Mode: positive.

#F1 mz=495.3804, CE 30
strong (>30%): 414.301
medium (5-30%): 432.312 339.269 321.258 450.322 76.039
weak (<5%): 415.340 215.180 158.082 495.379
C28H51N2O5+; most likely C28H47NO5 as [M+NH4]+. No structure assigned. Class: Steroids and steroid derivatives. Eluted at 5.1 min.
Possible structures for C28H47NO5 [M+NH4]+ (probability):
- CCOC(=O)CNC(=O)CCC(C)C1CCC2C3CCC4CC(O)CCC4(C)C3CC(O)C12C (0.06)
- CCOC(=O)CNC(=O)CCC(C)C1CCC2C3C(O)CC4CC(O)CCC4(C)C3CCC12C (0.06)
- CCOC1CCC2(C)C(C1)CC(O)C1C2CCC2(C)C(C(C)CCC(=O)NCC(=O)O)CCC12 (in silico) (0.03)
- something else (0.85)
Assigned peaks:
- 495.379 = C28H51N2O5+ (precursor)
- 450.322 = C26H44NO5+ (loss of C2H7N)
- 432.312 = C26H42NO4+ (loss of C2H9NO)
- 414.301 = C26H40NO3+ (loss of C2H11NO2)
- 76.039 = C2H6NO2+

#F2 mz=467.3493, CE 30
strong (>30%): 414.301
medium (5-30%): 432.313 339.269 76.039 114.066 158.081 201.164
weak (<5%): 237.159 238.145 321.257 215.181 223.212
[M+NH4]+ of C26H43NO5: Glycoursodeoxycholic acid, CC(CCC(=O)NCC(=O)O)C1CCC2C3C(O)CC4CC(O)CCC4(C)C3CCC12C, or an isomer much like it. Class: Steroids and steroid derivatives. Eluted at 5.1 min.
Possible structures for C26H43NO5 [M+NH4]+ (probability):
- Glycohyodeoxycholic acid, CC(CCC(=O)NCC(=O)O)C1CCC2C3CC(O)C4CC(O)CCC4(C)C3CCC12C (0.10)
- Glycoursodeoxycholic acid, CC(CCC(=O)NCC(=O)O)C1CCC2C3C(O)CC4CC(O)CCC4(C)C3CCC12C (0.09)
- glycodeoxycholic acid, CC(CCC(=O)NCC(=O)O)C1CCC2C3CCC4CC(O)CCC4(C)C3CC(O)C12C (0.07)
- something else (0.74)
Assigned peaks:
- 432.313 = C26H42NO4+ (loss of H2O + NH3)
- 414.301 = C26H40NO3+ (loss of 2 H2O + NH3)
- 339.269 = C24H35O+
- 238.145 = C13H20NO3+
- 215.181 = C16H23+
- 201.164 = C15H21+
- 158.081 = C7H12NO3+
- 76.039 = C2H6NO2+

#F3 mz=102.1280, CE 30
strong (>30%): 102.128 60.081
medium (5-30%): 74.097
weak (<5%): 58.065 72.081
Composition C6H16N+; not identified further. Class: Organonitrogen compounds. Eluted at 5.1 min.
Assigned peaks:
- 102.128 = C6H16N+ (precursor)
- 74.097 = C4H12N+ (loss of C2H4)
- 72.081 = C4H10N+ (loss of C2H6)
- 60.081 = C3H10N+ (loss of C3H6)
- 58.065 = C3H8N+ (loss of C3H8)

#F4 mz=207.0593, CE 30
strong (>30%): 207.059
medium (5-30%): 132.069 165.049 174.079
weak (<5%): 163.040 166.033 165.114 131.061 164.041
C10H11N2OS+; most likely C10H10N2OS as [M+H]+. No structure assigned. Class: Indoles and derivatives. Eluted at 5.1 min.
Assigned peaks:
- 207.059 = C10H11N2OS+ (precursor)
- 174.079 = C10H10N2O+•
- 166.033 = C8H8NOS+ (loss of C2H3N)
- 165.049 = C8H9N2S+ (loss of C2H2O)
- 132.069 = C8H8N2+•
- 131.061 = C8H7N2+ (loss of C2H4OS)

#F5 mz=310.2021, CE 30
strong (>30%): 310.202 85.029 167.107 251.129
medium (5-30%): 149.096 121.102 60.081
Fragments are those of a acylcarnitine. Mass fits CAR 10:3, C17H27NO4, as [M+H]+. Double-bond position and branching are not determined. Eluted at 5.1 min.
Assigned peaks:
- 310.202 = C17H28NO4+ (precursor)
- 251.129 = C14H19O4+ (loss of C3H9N)
- 167.107 = C10H15O2+
- 149.096 = C10H13O+
- 121.102 = C9H13+
- 85.029 = C4H5O2+
- 60.081 = C3H10N+

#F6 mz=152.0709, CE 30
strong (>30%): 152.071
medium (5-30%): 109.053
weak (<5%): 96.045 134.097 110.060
Composition C8H10NO2+; not identified further. Eluted at 5.1 min.
Possible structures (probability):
- 1-(3-hydroxypyridin-1-ium-1-yl)propan-2-one, CC(=O)C[n+]1cccc(O)c1 as [M]+ (0.16)
- 1-(2-oxopropyl)pyridin-4-one, CC(=O)Cn1ccc(=O)cc1 as [M+H]+ (0.08)
- Acetaminophen, CC(=O)Nc1ccc(O)cc1 as [M+H]+ (0.04)
- something else (0.72)
Assigned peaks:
- 152.071 = C8H10NO2+ (precursor)
- 110.060 = C6H8NO+ (loss of C2H2O)
- 109.053 = C6H7NO+•
- 96.045 = C5H6NO+ (loss of C3H4O)

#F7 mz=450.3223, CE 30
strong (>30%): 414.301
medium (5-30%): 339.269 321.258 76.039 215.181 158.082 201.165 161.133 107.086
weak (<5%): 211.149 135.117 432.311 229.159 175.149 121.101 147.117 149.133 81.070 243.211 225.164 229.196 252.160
[M+H]+ of C26H43NO5: Glycoursodeoxycholic acid, CC(CCC(=O)NCC(=O)O)C1CCC2C3C(O)CC4CC(O)CCC4(C)C3CCC12C, or an isomer much like it. Class: Steroids and steroid derivatives. Eluted at 5.1 min.
Possible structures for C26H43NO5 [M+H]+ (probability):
- glycodeoxycholic acid, CC(CCC(=O)NCC(=O)O)C1CCC2C3CCC4CC(O)CCC4(C)C3CC(O)C12C (0.30)
- Glycoursodeoxycholic acid, CC(CCC(=O)NCC(=O)O)C1CCC2C3C(O)CC4CC(O)CCC4(C)C3CCC12C (0.11)
- something else (0.59)
Assigned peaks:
- 432.311 = C26H42NO4+ (loss of H2O)
- 414.301 = C26H40NO3+ (loss of 2 H2O)
- 339.269 = C24H35O+
- 321.258 = C24H33+
- 229.159 = C16H21O+
- 215.181 = C16H23+
- 211.149 = C16H19+
- 201.165 = C15H21+
- 175.149 = C13H19+
- 161.133 = C12H17+
- 158.082 = C7H12NO3+
- 149.133 = C11H17+
- 147.117 = C11H15+
- 135.117 = C10H15+
- 121.101 = C9H13+
- 107.086 = C8H11+
- 76.039 = C2H6NO2+

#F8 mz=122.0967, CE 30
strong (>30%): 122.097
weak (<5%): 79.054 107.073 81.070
Composition C8H12N+; not identified further. Eluted at 5.1 min.
Assigned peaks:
- 122.097 = C8H12N+ (precursor)
- 107.073 = C7H9N+•
- 81.070 = C6H9+ (loss of C2H3N)
- 79.054 = C6H7+ (loss of C2H5N)

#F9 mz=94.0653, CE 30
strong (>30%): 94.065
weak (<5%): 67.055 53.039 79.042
Composition C6H8N+; not identified further. Class: Pyridines and derivatives. Eluted at 5.1 min.
Assigned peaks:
- 94.065 = C6H8N+ (precursor)
- 79.042 = C5H5N+•
- 67.055 = C5H7+ (loss of HCN)
- 53.039 = C4H5+ (loss of C2H3N)

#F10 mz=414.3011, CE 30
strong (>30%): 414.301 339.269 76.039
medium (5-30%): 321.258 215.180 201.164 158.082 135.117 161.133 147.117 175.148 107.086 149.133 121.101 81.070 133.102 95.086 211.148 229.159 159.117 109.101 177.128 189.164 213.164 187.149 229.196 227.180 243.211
Composition C26H40NO3+; not identified further. Class: Steroids and steroid derivatives. Possibly formed in the source. Eluted at 5.1 min.
Assigned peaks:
- 414.301 = C26H40NO3+ (precursor)
- 339.269 = C24H35O+ (loss of C2H5NO2)
- 321.258 = C24H33+ (loss of C2H7NO3)
- 243.211 = C18H27+
- 229.196 = C17H25+
- 229.159 = C16H21O+
- 227.180 = C17H23+
- 215.180 = C16H23+
- 213.164 = C16H21+
- 211.148 = C16H19+
- 201.164 = C15H21+
- 189.164 = C14H21+
- 187.149 = C14H19+
- 177.128 = C12H17O+
- 175.148 = C13H19+
- 161.133 = C12H17+
- 159.117 = C12H15+
- 158.082 = C7H12NO3+
- 149.133 = C11H17+
- 147.117 = C11H15+
- 135.117 = C10H15+
- 133.102 = C10H13+
- 121.101 = C9H13+
- 109.101 = C8H13+
- 107.086 = C8H11+
- 95.086 = C7H11+
- 81.070 = C6H9+
- 76.039 = C2H6NO2+

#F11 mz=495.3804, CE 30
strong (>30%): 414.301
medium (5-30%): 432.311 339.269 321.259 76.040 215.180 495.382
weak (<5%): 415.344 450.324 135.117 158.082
C28H51N2O5+; most likely C28H47NO5 as [M+NH4]+. No structure assigned. Class: Steroids and steroid derivatives. Eluted at 5.1 min.
Possible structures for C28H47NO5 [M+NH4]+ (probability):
- CCOC(=O)CNC(=O)CCC(C)C1CCC2C3CCC4CC(O)CCC4(C)C3CC(O)C12C (0.06)
- CCOC(=O)CNC(=O)CCC(C)C1CCC2C3C(O)CC4CC(O)CCC4(C)C3CCC12C (0.06)
- CCOC1CCC2(C)C(C1)CC(O)C1C2CCC2(C)C(C(C)CCC(=O)NCC(=O)O)CCC12 (in silico) (0.03)
- something else (0.85)
Assigned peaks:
- 495.382 = C28H51N2O5+ (precursor)
- 450.324 = C26H44NO5+ (loss of C2H7N)
- 432.311 = C26H42NO4+ (loss of C2H9NO)
- 415.344 = C24H47O5+ (loss of C4H4N2)
- 414.301 = C26H40NO3+ (loss of C2H11NO2)
- 215.180 = C16H23+
- 76.040 = C2H6NO2+

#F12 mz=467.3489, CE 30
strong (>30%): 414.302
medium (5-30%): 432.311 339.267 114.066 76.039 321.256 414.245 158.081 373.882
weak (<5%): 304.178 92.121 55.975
[M+NH4]+ of C26H43NO5: Glycoursodeoxycholic acid, CC(CCC(=O)NCC(=O)O)C1CCC2C3C(O)CC4CC(O)CCC4(C)C3CCC12C, or an isomer much like it. Class: Steroids and steroid derivatives. Eluted at 5.1 min.
Possible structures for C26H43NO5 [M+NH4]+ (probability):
- Glycohyodeoxycholic acid, CC(CCC(=O)NCC(=O)O)C1CCC2C3CC(O)C4CC(O)CCC4(C)C3CCC12C (0.10)
- Glycoursodeoxycholic acid, CC(CCC(=O)NCC(=O)O)C1CCC2C3C(O)CC4CC(O)CCC4(C)C3CCC12C (0.09)
- glycodeoxycholic acid, CC(CCC(=O)NCC(=O)O)C1CCC2C3CCC4CC(O)CCC4(C)C3CC(O)C12C (0.07)
- something else (0.74)
Assigned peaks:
- 432.311 = C26H42NO4+ (loss of H2O + NH3)
- 414.302 = C26H40NO3+ (loss of 2 H2O + NH3)
- 158.081 = C7H12NO3+
- 76.039 = C2H6NO2+

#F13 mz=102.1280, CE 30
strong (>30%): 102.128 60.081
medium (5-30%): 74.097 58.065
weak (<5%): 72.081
Composition C6H16N+; not identified further. Class: Organonitrogen compounds. Eluted at 5.1 min.
Assigned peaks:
- 102.128 = C6H16N+ (precursor)
- 74.097 = C4H12N+ (loss of C2H4)
- 72.081 = C4H10N+ (loss of C2H6)
- 60.081 = C3H10N+ (loss of C3H6)
- 58.065 = C3H8N+ (loss of C3H8)

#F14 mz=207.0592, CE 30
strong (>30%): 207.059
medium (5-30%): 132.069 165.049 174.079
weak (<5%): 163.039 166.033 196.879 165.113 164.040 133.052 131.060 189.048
C10H11N2OS+; most likely C10H10N2OS as [M+H]+. No structure assigned. Class: Indoles and derivatives. Eluted at 5.1 min.
Assigned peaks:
- 207.059 = C10H11N2OS+ (precursor)
- 174.079 = C10H10N2O+•
- 166.033 = C8H8NOS+ (loss of C2H3N)
- 165.049 = C8H9N2S+ (loss of C2H2O)
- 132.069 = C8H8N2+•
- 131.060 = C8H7N2+ (loss of C2H4OS)

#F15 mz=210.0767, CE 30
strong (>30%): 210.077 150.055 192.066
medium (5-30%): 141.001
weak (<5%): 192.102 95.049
C10H12NO4+; most likely C10H11NO4 as [M+H]+. No structure assigned. Eluted at 5.2 min.
Assigned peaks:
- 210.077 = C10H12NO4+ (precursor)
- 192.066 = C10H10NO3+ (loss of H2O)
- 150.055 = C8H8NO2+ (loss of C2H4O2)

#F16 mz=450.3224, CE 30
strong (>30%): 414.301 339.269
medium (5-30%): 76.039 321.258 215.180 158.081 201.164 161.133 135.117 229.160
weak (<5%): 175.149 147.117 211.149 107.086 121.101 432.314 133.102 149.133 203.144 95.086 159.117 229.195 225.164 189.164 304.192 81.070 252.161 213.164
[M+H]+ of C26H43NO5: Glycoursodeoxycholic acid, CC(CCC(=O)NCC(=O)O)C1CCC2C3C(O)CC4CC(O)CCC4(C)C3CCC12C, or an isomer much like it. Class: Steroids and steroid derivatives. Eluted at 5.2 min.
Possible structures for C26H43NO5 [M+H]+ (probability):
- glycodeoxycholic acid, CC(CCC(=O)NCC(=O)O)C1CCC2C3CCC4CC(O)CCC4(C)C3CC(O)C12C (0.30)
- Glycoursodeoxycholic acid, CC(CCC(=O)NCC(=O)O)C1CCC2C3C(O)CC4CC(O)CCC4(C)C3CCC12C (0.11)
- something else (0.59)
Assigned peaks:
- 414.301 = C26H40NO3+ (loss of 2 H2O)
- 339.269 = C24H35O+
- 321.258 = C24H33+
- 229.160 = C16H21O+
- 215.180 = C16H23+
- 211.149 = C16H19+
- 201.164 = C15H21+
- 175.149 = C13H19+
- 161.133 = C12H17+
- 158.081 = C7H12NO3+
- 149.133 = C11H17+
- 147.117 = C11H15+
- 135.117 = C10H15+
- 133.102 = C10H13+
- 121.101 = C9H13+
- 107.086 = C8H11+
- 76.039 = C2H6NO2+

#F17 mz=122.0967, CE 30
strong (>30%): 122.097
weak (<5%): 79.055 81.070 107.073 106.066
Composition C8H12N+; not identified further. Eluted at 5.2 min.
Assigned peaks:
- 122.097 = C8H12N+ (precursor)
- 107.073 = C7H9N+•
- 106.066 = C7H8N+ (loss of CH4)
- 81.070 = C6H9+ (loss of C2H3N)
- 79.055 = C6H7+ (loss of C2H5N)

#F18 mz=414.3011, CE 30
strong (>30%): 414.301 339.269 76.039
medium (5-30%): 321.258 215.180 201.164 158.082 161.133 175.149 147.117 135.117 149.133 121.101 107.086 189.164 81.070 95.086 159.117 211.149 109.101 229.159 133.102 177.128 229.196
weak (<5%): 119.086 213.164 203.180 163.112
Composition C26H40NO3+; not identified further. Class: Steroids and steroid derivatives. Possibly formed in the source. Eluted at 5.2 min.
Assigned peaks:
- 414.301 = C26H40NO3+ (precursor)
- 339.269 = C24H35O+ (loss of C2H5NO2)
- 321.258 = C24H33+ (loss of C2H7NO3)
- 229.196 = C17H25+
- 229.159 = C16H21O+
- 215.180 = C16H23+
- 213.164 = C16H21+
- 211.149 = C16H19+
- 203.180 = C15H23+
- 201.164 = C15H21+
- 189.164 = C14H21+
- 177.128 = C12H17O+
- 175.149 = C13H19+
- 163.112 = C11H15O+
- 161.133 = C12H17+
- 159.117 = C12H15+
- 158.082 = C7H12NO3+
- 149.133 = C11H17+
- 147.117 = C11H15+
- 135.117 = C10H15+
- 133.102 = C10H13+
- 121.101 = C9H13+
- 119.086 = C9H11+
- 109.101 = C8H13+
- 107.086 = C8H11+
- 95.086 = C7H11+
- 81.070 = C6H9+
- 76.039 = C2H6NO2+

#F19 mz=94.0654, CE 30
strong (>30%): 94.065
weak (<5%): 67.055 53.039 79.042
Composition C6H8N+; not identified further. Class: Pyridines and derivatives. Eluted at 5.2 min.
Assigned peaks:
- 94.065 = C6H8N+ (precursor)
- 79.042 = C5H5N+•
- 67.055 = C5H7+ (loss of HCN)
- 53.039 = C4H5+ (loss of C2H3N)

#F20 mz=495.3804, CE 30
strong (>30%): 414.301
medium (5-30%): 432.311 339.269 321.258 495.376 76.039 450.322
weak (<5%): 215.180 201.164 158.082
C28H51N2O5+; most likely C28H47NO5 as [M+NH4]+. No structure assigned. Class: Steroids and steroid derivatives. Eluted at 5.2 min.
Possible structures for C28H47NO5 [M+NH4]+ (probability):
- CCOC(=O)CNC(=O)CCC(C)C1CCC2C3CCC4CC(O)CCC4(C)C3CC(O)C12C (0.06)
- CCOC(=O)CNC(=O)CCC(C)C1CCC2C3C(O)CC4CC(O)CCC4(C)C3CCC12C (0.06)
- CCOC1CCC2(C)C(C1)CC(O)C1C2CCC2(C)C(C(C)CCC(=O)NCC(=O)O)CCC12 (in silico) (0.03)
- something else (0.85)
Assigned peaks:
- 495.376 = C28H51N2O5+ (precursor)
- 450.322 = C26H44NO5+ (loss of C2H7N)
- 432.311 = C26H42NO4+ (loss of C2H9NO)
- 414.301 = C26H40NO3+ (loss of C2H11NO2)
- 215.180 = C16H23+
- 76.039 = C2H6NO2+

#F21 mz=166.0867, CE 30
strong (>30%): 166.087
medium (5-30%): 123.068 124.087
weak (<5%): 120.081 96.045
Composition C9H12NO2+; not identified further. Eluted at 5.2 min.
Possible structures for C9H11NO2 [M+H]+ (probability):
- Methacetin, COc1ccc(NC(C)=O)cc1 (0.11)
- something else (0.89)
Assigned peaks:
- 166.087 = C9H12NO2+ (precursor)
- 123.068 = C7H9NO+•
- 120.081 = C8H10N+ (loss of CH2O2)
- 96.045 = C5H6NO+ (loss of C4H6O)

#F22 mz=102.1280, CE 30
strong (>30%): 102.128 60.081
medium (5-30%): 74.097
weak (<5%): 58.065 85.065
Composition C6H16N+; not identified further. Class: Organonitrogen compounds. Eluted at 5.2 min.
Assigned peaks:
- 102.128 = C6H16N+ (precursor)
- 74.097 = C4H12N+ (loss of C2H4)
- 60.081 = C3H10N+ (loss of C3H6)
- 58.065 = C3H8N+ (loss of C3H8)

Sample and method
Source: Homo sapiens
Instrument: Thermo Q Exactive Plus Orbitrap
Method: HILIC, positive mode
Material: jejunum lumen supernatant
Time: time point 14
Sample: factor: Time point 14
Title: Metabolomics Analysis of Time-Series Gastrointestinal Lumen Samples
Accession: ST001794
